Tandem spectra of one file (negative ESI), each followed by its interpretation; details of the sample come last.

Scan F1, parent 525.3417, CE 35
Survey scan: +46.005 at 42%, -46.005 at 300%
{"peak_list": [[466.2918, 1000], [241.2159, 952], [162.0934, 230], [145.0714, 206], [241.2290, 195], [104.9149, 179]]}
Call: Composition C29H49O8-; not identified further. Another ion of the same compound would help confirm this. Estimated probability 0.98. RT 2.3 min.
Peak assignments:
- 241.2159: C15H29O2-

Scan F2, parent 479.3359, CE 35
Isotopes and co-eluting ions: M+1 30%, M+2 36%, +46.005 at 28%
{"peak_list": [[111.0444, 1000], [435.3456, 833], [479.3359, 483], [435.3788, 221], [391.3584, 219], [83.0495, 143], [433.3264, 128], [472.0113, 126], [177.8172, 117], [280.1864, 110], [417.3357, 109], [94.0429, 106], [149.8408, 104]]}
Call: Composition C28H47O6-; not identified further. Estimated probability 1.00. RT 2.3 min.
Peak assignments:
- 83.0495: C5H7O-
- 111.0444: C6H7O2-
- 391.3584: C26H47O2- (C2O4 lost)
- 417.3357: C27H45O3- (CH2O3 lost)
- 433.3264: C27H45O4- (CH2O2 lost)
- 435.3456: C27H47O4- (CO2 lost)
- 479.3359: C28H47O6- precursor

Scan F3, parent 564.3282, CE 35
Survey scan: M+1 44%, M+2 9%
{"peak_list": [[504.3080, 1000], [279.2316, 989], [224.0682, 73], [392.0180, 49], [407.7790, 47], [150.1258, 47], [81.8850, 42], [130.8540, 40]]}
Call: Level 3: LPC 18:2 | C26H50NO7P | [M+HCOO]-. Double-bond position and branching are not determined. RT 2.3 min.
Peak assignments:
- 224.0682: C7H15NO5P-
- 279.2316: C18H31O2-
- 504.3080: C25H47NO7P- (C2H4O2 lost)

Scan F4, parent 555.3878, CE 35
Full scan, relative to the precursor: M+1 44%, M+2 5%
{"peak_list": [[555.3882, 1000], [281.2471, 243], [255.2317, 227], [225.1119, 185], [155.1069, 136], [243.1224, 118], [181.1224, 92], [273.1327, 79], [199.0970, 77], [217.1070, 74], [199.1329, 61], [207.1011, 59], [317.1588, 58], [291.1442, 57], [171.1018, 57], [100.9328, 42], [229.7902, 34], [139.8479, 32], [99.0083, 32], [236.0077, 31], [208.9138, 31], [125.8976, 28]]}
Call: Composition C31H55O8-; not identified further. Estimated probability 0.99. RT 2.3 min.
Peak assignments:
- 99.0083: C4H3O3-
- 155.1069: C9H15O2-
- 171.1018: C9H15O3-
- 181.1224: C11H17O2-
- 199.0970: C10H15O4-
- 199.1329: C11H19O3-
- 207.1011: C12H15O3-
- 217.1070: C10H17O5-
- 225.1119: C12H17O4-
- 243.1224: C12H19O5-
- 255.2317: C16H31O2-
- 273.1327: C13H21O6-
- 281.2471: C18H33O2-
- 291.1442: C13H23O7-
- 317.1588: C15H25O7-
- 555.3882: C31H55O8- precursor

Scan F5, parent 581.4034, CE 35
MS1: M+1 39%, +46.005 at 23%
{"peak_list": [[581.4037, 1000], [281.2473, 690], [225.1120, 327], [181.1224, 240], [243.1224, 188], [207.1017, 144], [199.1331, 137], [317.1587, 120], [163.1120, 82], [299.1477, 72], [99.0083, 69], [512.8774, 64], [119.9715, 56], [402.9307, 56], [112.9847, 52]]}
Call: Ion C33H57O8-, likely [M-H]- of C33H58O8; structure open. Estimated probability 0.98. RT 2.3 min.
Peak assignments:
- 99.0083: C4H3O3-
- 163.1120: C11H15O-
- 181.1224: C11H17O2-
- 199.1331: C11H19O3-
- 207.1017: C12H15O3-
- 225.1120: C12H17O4-
- 243.1224: C12H19O5-
- 281.2473: C18H33O2-
- 299.1477: C15H23O6-
- 317.1587: C15H25O7-
- 581.4037: C33H57O8- precursor

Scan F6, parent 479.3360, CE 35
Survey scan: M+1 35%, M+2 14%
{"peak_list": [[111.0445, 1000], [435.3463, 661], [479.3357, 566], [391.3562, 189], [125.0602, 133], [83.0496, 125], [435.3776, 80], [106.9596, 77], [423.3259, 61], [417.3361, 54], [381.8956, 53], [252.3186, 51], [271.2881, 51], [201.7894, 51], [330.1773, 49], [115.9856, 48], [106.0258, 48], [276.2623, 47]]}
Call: Composition C28H47O6-; not identified further. Estimated probability 1.00. RT 2.3 min.
Peak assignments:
- 83.0496: C5H7O-
- 111.0445: C6H7O2-
- 125.0602: C7H9O2-
- 391.3562: C26H47O2- (C2O4 lost)
- 417.3361: C27H45O3- (CH2O3 lost)
- 435.3463: C27H47O4- (CO2 lost)
- 479.3357: C28H47O6- precursor

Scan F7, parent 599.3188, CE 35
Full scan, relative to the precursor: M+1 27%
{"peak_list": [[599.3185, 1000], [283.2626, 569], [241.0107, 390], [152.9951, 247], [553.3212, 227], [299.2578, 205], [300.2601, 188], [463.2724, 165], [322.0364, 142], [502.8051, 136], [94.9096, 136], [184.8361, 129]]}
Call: lysophosphatidylinositol; LPI 18:0; C27H53O12P; [M-H]-. The spectrum gives chain length, not branching or attachment site. RT 2.3 min.
Peak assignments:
- 152.9951: C3H6O5P-
- 241.0107: C6H10O8P-
- 283.2626: C18H35O2-
- 299.2578: C18H35O3-
- 463.2724: C26H39O7-
- 599.3185: C27H52O12P- precursor

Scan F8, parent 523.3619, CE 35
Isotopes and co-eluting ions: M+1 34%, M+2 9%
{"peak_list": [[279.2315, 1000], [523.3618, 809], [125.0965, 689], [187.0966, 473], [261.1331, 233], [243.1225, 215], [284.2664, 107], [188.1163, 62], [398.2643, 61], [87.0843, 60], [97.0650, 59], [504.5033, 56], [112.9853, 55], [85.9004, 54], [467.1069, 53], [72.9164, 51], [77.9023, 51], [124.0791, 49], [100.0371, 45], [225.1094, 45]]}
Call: Composition C30H51O7-; not identified further. Class: Glycerolipids. Estimated probability 0.99. RT 2.3 min.
Peak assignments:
- 97.0650: C6H9O-
- 125.0965: C8H13O-
- 187.0966: C9H15O4-
- 243.1225: C12H19O5-
- 261.1331: C12H21O6-
- 279.2315: C18H31O2-
- 523.3618: C30H51O7- precursor

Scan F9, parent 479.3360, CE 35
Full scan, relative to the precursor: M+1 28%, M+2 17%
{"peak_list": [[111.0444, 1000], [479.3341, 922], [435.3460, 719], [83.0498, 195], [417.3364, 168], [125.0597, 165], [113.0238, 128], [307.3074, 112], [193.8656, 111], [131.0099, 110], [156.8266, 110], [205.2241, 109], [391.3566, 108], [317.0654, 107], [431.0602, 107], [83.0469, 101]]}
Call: Composition C28H47O6-; not identified further. Estimated probability 1.00. RT 2.4 min.
Peak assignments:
- 83.0498: C5H7O-
- 111.0444: C6H7O2-
- 113.0238: C5H5O3-
- 125.0597: C7H9O2-
- 391.3566: C26H47O2- (C2O4 lost)
- 417.3364: C27H45O3- (CH2O3 lost)
- 435.3460: C27H47O4- (CO2 lost)
- 479.3341: C28H47O6- precursor

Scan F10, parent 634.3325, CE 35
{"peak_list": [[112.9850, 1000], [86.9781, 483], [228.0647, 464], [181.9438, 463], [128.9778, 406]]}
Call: Composition C28H54NNaO11P-; not identified further. Another ion of the same compound would help confirm this. Estimated probability 0.94. RT 2.4 min.
Peak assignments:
- 112.9850: C2H2NaO4-

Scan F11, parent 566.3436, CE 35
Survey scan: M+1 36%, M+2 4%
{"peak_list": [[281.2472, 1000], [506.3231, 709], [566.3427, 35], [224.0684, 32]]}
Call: Lipid: LPC 18:1 (C26H52NO7P, [M+HCOO]-). The chain is known only by its carbons and double bonds. RT 2.4 min.
Peak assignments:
- 281.2472: C18H33O2-
- 506.3231: C25H49NO7P- (C2H4O2 lost)
- 566.3427: C27H53NO9P- precursor

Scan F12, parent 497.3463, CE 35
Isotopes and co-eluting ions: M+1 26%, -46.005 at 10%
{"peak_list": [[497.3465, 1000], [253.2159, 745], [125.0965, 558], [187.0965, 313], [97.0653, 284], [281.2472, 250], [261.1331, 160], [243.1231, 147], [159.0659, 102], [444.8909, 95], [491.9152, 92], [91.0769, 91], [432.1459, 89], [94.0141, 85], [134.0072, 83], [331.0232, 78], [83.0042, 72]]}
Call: Composition C28H49O7-; not identified further. Class: Glycerolipids. Estimated probability 0.99. RT 2.4 min.
Peak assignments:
- 91.0769: C4H11O2-
- 97.0653: C6H9O-
- 125.0965: C8H13O-
- 159.0659: C7H11O4-
- 187.0965: C9H15O4-
- 243.1231: C12H19O5-
- 253.2159: C16H29O2-
- 261.1331: C12H21O6-
- 281.2472: C18H33O2-
- 497.3465: C28H49O7- precursor

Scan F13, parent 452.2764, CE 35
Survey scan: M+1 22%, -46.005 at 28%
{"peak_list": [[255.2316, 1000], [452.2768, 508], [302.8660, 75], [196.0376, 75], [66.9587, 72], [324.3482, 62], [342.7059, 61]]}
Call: [M-H]- of LPE 16:0, C21H44NO7P (rule-based lipid annotation). Branching and the place of the chain on the backbone are not determined. RT 2.4 min.
Peak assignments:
- 196.0376: C5H11NO5P-
- 255.2316: C16H31O2-
- 452.2768: C21H43NO7P- precursor

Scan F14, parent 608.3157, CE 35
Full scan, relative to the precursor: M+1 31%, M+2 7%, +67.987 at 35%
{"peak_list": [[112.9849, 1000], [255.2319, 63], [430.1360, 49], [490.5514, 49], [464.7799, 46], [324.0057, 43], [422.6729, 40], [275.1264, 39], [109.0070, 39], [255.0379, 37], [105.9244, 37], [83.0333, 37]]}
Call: Composition C26H52NNaO11P-; not identified further. Another ion of the same compound would help confirm this. Estimated probability 0.96. RT 2.5 min.
Peak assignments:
- 112.9849: C2H2NaO4-
- 255.2319: C16H31O2-

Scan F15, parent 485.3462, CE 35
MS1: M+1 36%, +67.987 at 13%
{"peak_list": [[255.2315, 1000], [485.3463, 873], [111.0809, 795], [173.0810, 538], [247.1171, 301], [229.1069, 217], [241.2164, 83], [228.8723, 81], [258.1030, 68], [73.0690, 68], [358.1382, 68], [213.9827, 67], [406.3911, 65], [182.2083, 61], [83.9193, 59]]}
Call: Composition C27H49O7-; not identified further. Estimated probability 0.99. RT 2.5 min.
Peak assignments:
- 111.0809: C7H11O-
- 173.0810: C8H13O4-
- 229.1069: C11H17O5-
- 241.2164: C15H29O2-
- 247.1171: C11H19O6-
- 255.2315: C16H31O2-
- 485.3463: C27H49O7- precursor

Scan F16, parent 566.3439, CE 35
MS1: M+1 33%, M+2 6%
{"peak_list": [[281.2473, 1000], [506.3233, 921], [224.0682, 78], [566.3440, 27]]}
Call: Fragments are those of a lysophosphatidylcholine. Mass fits LPC 18:1, C26H52NO7P, as [M+HCOO]-. Double-bond position and branching are not determined. RT 2.5 min.
Peak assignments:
- 224.0682: C7H15NO5P-
- 281.2473: C18H33O2-
- 506.3233: C25H49NO7P- (C2H4O2 lost)
- 566.3440: C27H53NO9P- precursor

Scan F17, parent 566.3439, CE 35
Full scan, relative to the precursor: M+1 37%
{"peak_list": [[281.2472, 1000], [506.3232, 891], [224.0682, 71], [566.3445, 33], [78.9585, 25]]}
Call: Lipid: LPC 18:1 (C26H52NO7P, [M+HCOO]-). The chain is known only by its carbons and double bonds. RT 2.5 min.
Peak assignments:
- 224.0682: C7H15NO5P-
- 281.2472: C18H33O2-
- 506.3232: C25H49NO7P- (C2H4O2 lost)
- 566.3445: C27H53NO9P- precursor

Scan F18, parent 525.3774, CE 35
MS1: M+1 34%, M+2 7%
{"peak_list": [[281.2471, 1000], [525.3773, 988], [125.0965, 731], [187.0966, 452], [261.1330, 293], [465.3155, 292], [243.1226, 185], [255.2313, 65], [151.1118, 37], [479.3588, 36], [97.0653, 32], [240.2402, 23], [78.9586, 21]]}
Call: Composition C30H53O7-; not identified further. Class: Glycerolipids. Estimated probability 0.96. RT 2.5 min.
Peak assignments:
- 125.0965: C8H13O-
- 187.0966: C9H15O4-
- 243.1226: C12H19O5-
- 255.2313: C16H31O2-
- 261.1330: C12H21O6-
- 281.2471: C18H33O2-
- 525.3773: C30H53O7- precursor

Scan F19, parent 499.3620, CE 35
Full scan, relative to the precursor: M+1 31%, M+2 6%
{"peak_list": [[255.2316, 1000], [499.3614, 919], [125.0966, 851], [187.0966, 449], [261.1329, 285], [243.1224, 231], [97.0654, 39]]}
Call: Composition C28H51O7-; not identified further. Class: Glycerolipids. Estimated probability 1.00. RT 2.6 min.
Peak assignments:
- 125.0966: C8H13O-
- 187.0966: C9H15O4-
- 243.1224: C12H19O5-
- 255.2316: C16H31O2-
- 261.1329: C12H21O6-
- 499.3614: C28H51O7- precursor

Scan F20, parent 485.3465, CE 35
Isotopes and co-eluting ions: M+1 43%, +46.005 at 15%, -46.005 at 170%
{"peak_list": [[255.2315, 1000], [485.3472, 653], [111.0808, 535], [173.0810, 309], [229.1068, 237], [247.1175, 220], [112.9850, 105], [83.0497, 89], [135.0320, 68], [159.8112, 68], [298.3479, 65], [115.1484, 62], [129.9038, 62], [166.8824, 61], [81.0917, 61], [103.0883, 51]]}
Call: Composition C27H49O7-; not identified further. Estimated probability 0.99. RT 2.6 min.
Peak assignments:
- 83.0497: C5H7O-
- 111.0808: C7H11O-
- 115.1484: C8H19-
- 173.0810: C8H13O4-
- 229.1068: C11H17O5-
- 247.1175: C11H19O6-
- 255.2315: C16H31O2-
- 485.3472: C27H49O7- precursor

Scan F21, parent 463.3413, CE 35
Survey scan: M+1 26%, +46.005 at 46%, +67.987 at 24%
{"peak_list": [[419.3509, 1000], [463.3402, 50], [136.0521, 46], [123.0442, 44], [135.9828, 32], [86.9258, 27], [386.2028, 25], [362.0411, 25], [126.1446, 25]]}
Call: Composition C28H47O5-; not identified further. Class: Prenol lipids. Estimated probability 0.98. RT 2.6 min.
Peak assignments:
- 123.0442: C7H7O2-
- 419.3509: C27H47O3- (CO2 lost)
- 463.3402: C28H47O5- precursor

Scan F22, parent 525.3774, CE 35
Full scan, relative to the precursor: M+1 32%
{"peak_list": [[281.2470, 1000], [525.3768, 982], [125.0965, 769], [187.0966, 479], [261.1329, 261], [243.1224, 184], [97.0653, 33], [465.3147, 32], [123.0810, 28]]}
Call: Composition C30H53O7-; not identified further. Class: Glycerolipids. Estimated probability 1.00. RT 2.6 min.
Peak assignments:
- 125.0965: C8H13O-
- 187.0966: C9H15O4-
- 243.1224: C12H19O5-
- 261.1329: C12H21O6-
- 281.2470: C18H33O2-
- 525.3768: C30H53O7- precursor

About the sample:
Species: Homo sapiens
Acquired on: Obitrap ID-X Tribrid
Method: HILIC, negative ESI, metabolomics
Decomposition stage: Fresh
Clinical group: deceased body donor
Time: 2-10 days (fresh, pre-placement)
Material: tibial bone
Study: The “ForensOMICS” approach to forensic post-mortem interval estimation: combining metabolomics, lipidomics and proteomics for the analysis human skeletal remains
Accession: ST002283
